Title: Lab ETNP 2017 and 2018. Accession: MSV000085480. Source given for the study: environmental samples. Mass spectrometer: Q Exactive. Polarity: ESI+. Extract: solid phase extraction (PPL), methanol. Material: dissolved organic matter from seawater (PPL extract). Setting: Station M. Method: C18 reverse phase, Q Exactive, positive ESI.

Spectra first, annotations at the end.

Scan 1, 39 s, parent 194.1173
107.0491 44 C7H7O+ (C4H9NO lost)
135.0441 520 C8H7O2+ (C3H9N lost)
176.0699 17
176.1043 17
194.1172 999 C11H16NO2+ (precursor)
Scan 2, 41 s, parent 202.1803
75.0444 9
82.0655 10
83.0492 13
84.0444 9
84.0810 13 C5H10N+ (C6H14O2 lost)
85.0647 29 C5H9O+ (C6H15NO lost)
90.0549 10
100.0756 9
102.0914 423 C5H12NO+ (C6H12O lost)
110.0601 16
112.0755 10
114.0917 15
123.1169 26 C9H15+ (C2H9NO2 lost)
126.0913 9
128.0706 29
142.0871 19
146.1175 16 C7H16NO2+ (C4H8 lost)
156.1018 12
184.0970 17
184.1337 13
202.1802 999 C11H24NO2+ (precursor)
Scan 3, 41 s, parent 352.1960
80.9481 167
83.0494 289 C5H7O+
84.0445 189 C4H6NO+
84.0812 157 C5H10N+
85.0285 283 C4H5O2+
86.0601 194 C4H8NO+
88.0760 370 C4H10NO+
95.0490 195 C6H7O+
96.0807 151 C6H10N+
98.0601 589 C5H8NO+
99.0438 188 C5H7O2+
100.0757 241 C5H10NO+
101.0596 235 C5H9O2+
108.0812 108 C7H10N+
112.0759 958 C6H10NO+
114.0914 184 C6H12NO+
116.0704 126 C5H10NO2+
118.0863 337 C5H12NO2+
124.0760 228 C7H10NO+
129.0545 206 C6H9O3+
130.0863 116 C6H12NO2+
132.1014 242 C6H14NO2+
142.0864 233 C7H12NO2+
154.0504 134 C7H8NO3+ (C8H22O5 lost)
155.0691 120
156.1023 323 C8H14NO2+ (C7H16O6 lost)
162.0762 433 C6H12NO4+ (C9H18O4 lost)
174.1124 999 C8H16NO3+ (C7H14O5 lost)
188.1280 803 C9H18NO3+ (C6H12O5 lost)
334.0987 143
334.1390 281
334.1837 240
Scan 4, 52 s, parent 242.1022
88.0758 117 C4H10NO+ (C7H6O4 lost)
94.0651 24
96.0443 37 C5H6NO+ (C6H10O4 lost)
128.0702 22
128.9507 41
130.9659 45
136.0754 55 C8H10NO+ (C3H6O4 lost)
138.0545 27
140.9868 50
141.9584 33
146.0598 55 C9H8NO+ (C2H8O4 lost)
148.9766 64
149.9615 22
150.0551 177 C8H8NO2+ (C3H8O3 lost)
150.0903 28
152.0704 60 C8H10NO2+ (C3H6O3 lost)
152.1069 23
154.0860 25
159.9689 24
164.0707 879 C9H10NO2+ (C2H6O3 lost)
168.0656 147 C8H10NO3+ (C3H6O2 lost)
170.9971 55
177.9923 29
178.0862 311 C10H12NO2+ (CH2O2 + H2O lost)
181.0972 23
182.0800 22
192.0655 176 C10H10NO3+ (CH6O2 lost)
196.0022 33
196.0960 26
201.0083 56
206.0802 61
210.0751 36
219.0179 27
224.0919 225 C11H14NO4+ (H2O lost)
224.1271 41
242.1014 999 C11H16NO5+ (precursor)
Scan 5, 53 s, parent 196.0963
83.0492 7
90.9478 7
94.0652 7
108.0806 7
110.0599 7
113.9637 46
116.9661 8
117.0573 12
122.0600 9
122.0962 7
124.0757 24 C7H10NO+ (C3H4O2 lost)
130.9816 7
131.9742 29
132.0801 8
134.0602 10
136.0751 27 C8H10NO+ (C2H4O2 lost)
138.0547 7
144.9971 18
145.0525 10
148.0751 8
149.9614 9
150.0550 14 C8H8NO2+ (C2H6O lost)
150.0909 43 C9H12NO+ (CH2O2 lost)
152.0706 30 C8H10NO2+ (C2H4O lost)
154.0861 13 C8H12NO2+ (C2H2O lost)
160.0757 169 C10H10NO+ (2 H2O lost)
164.0702 20 C9H10NO2+ (CH4O lost)
168.0650 23 C8H10NO3+ (C2H4 lost)
168.1023 9
172.9925 15
178.0500 62
178.0861 312 C10H12NO2+ (H2O lost)
178.1218 11
179.0813 18
190.9532 8
196.0966 999 C10H14NO3+ (precursor)
Scan 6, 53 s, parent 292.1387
83.0494 195 C5H7O+
85.0284 189 C4H5O2+
87.0442 485 C4H7O2+
88.0759 178 C4H10NO+
94.0650 240 C6H8N+ (C6H14O7 lost)
95.0492 167 C6H7O+ (C6H15NO6 lost)
96.0444 132 C5H6NO+ (C7H16O6 lost)
98.0601 413 C5H8NO+ (C7H14O6 lost)
99.0440 255 C5H7O2+ (C7H15NO5 lost)
110.0604 183 C6H8NO+ (C6H14O6 lost)
111.0442 193 C6H7O2+ (C6H15NO5 lost)
112.0758 251 C6H10NO+ (C6H12O6 lost)
113.0233 137 C5H5O3+ (C7H17NO4 lost)
113.0594 197 C6H9O2+ (C6H13NO5 lost)
116.0708 412 C5H10NO2+ (C7H12O5 lost)
122.0601 181 C7H8NO+ (C5H14O6 lost)
124.0762 155 C7H10NO+ (C5H12O6 lost)
125.0233 216 C6H5O3+ (C6H17NO4 lost)
125.0600 165 C7H9O2+ (C5H13NO5 lost)
130.0865 999 C6H12NO2+ (C6H10O5 lost)
131.0703 139 C6H11O3+ (C6H11NO4 lost)
138.0907 144 C8H12NO+ (C4H10O6 lost)
167.0346 143
172.0964 747 C8H14NO3+ (C4H8O4 lost)
185.0450 186
204.1238 133 C9H18NO4+ (C3H4O3 lost)
210.0767 201 C10H12NO4+ (C2H10O3 lost)
212.0914 150 C10H14NO4+ (C2H8O3 lost)
224.0922 167 C11H14NO4+ (CH8O3 lost)
230.1384 142 C11H20NO4+ (CH2O3 lost)
242.1018 269 C11H16NO5+ (CH6O2 lost)
246.1131 155
260.1135 351 C11H18NO6+ (CH4O lost)
274.1296 820 C12H20NO6+ (H2O lost)
275.1029 205
275.1367 153
Scan 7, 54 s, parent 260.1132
84.0445 110 C4H6NO+ (C7H12O5 lost)
84.0810 24
88.0758 999 C4H10NO+ (C7H8O5 lost)
125.0234 85 C6H5O3+ (C5H13NO3 lost)
135.0074 22
151.0390 38
153.0182 145
155.0336 27
165.0546 36
169.0496 77 C8H9O4+ (C3H9NO2 lost)
192.0653 70 C10H10NO3+ (CH8O3 lost)
210.0762 61 C10H12NO4+ (CH6O2 lost)
224.0905 23
242.1024 403 C11H16NO5+ (H2O lost)
242.1382 39
260.1118 252 C11H18NO6+ (precursor)
Scan 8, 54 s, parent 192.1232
83.0493 61 C5H7O+ (C3H11NO3 lost)
84.0445 110 C4H6NO+ (C4H12O3 lost)
85.0284 34
86.0601 90 C4H8NO+ (C4H10O3 lost)
88.0757 28
89.0598 102 C4H9O2+ (C4H9NO2 lost)
97.0648 23
98.0601 227 C5H8NO+ (C3H10O3 lost)
99.0440 27
100.0757 102 C5H10NO+ (C3H8O3 lost)
101.0599 31
102.0551 27
110.0601 65 C6H8NO+ (C2H10O3 lost)
113.0597 33
114.0912 33
118.0862 999 C5H12NO2+ (C3H6O2 lost)
125.0190 42
128.0197 38
128.0706 62 C6H10NO2+ (C2H8O2 lost)
142.0863 88 C7H12NO2+ (CH6O2 lost)
146.0815 21
160.0968 366 C7H14NO3+ (CH4O lost)
164.0313 22
174.1134 36
192.1229 406 C8H18NO4+ (precursor)

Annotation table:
1 (194.1173): Ion formula C11H16NO2+; adduct and structure open.
2 (202.1803): Tentative: 4-Hydroxy-1-(2-hydroxyethyl)-2,2,6,6-tetramethylpiperidine (C11H23NO2, [M+H]+), CC1(C)CC(O)CC(C)(C)N1CCO, or a close isomer.
3 (352.1960): Ion formula C15H30NO8+; adduct and structure open. Likely class: Organooxygen compounds. (p = 1.00)
4 (242.1022): Ion formula C11H16NO5+; adduct and structure open. (p = 0.97) Possibly an in-source product of 7.
5 (196.0963): Ion formula C10H14NO3+; adduct and structure open. (p = 1.00).
Possible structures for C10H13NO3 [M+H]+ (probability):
2-(4-hydroxyanilino)butanoic acid, CCC(Nc1ccc(O)cc1)C(=O)O, p=0.05
3-(4-hydroxyanilino)butanoic acid, CC(CC(=O)O)Nc1ccc(O)cc1, p=0.05
2-(4-hydroxyanilino)-2-methylpropanoic acid, CC(C)(Nc1ccc(O)cc1)C(=O)O, p=0.03
none of these, p=0.87
6 (292.1387): Tentative composition C12H22NO7+.
7 (260.1132): Tentative composition C11H18NO6+. This ion alone may not settle the call. (p = 0.89)
8 (192.1232): Ion formula C8H18NO4+; adduct and structure open. (p = 1.00)
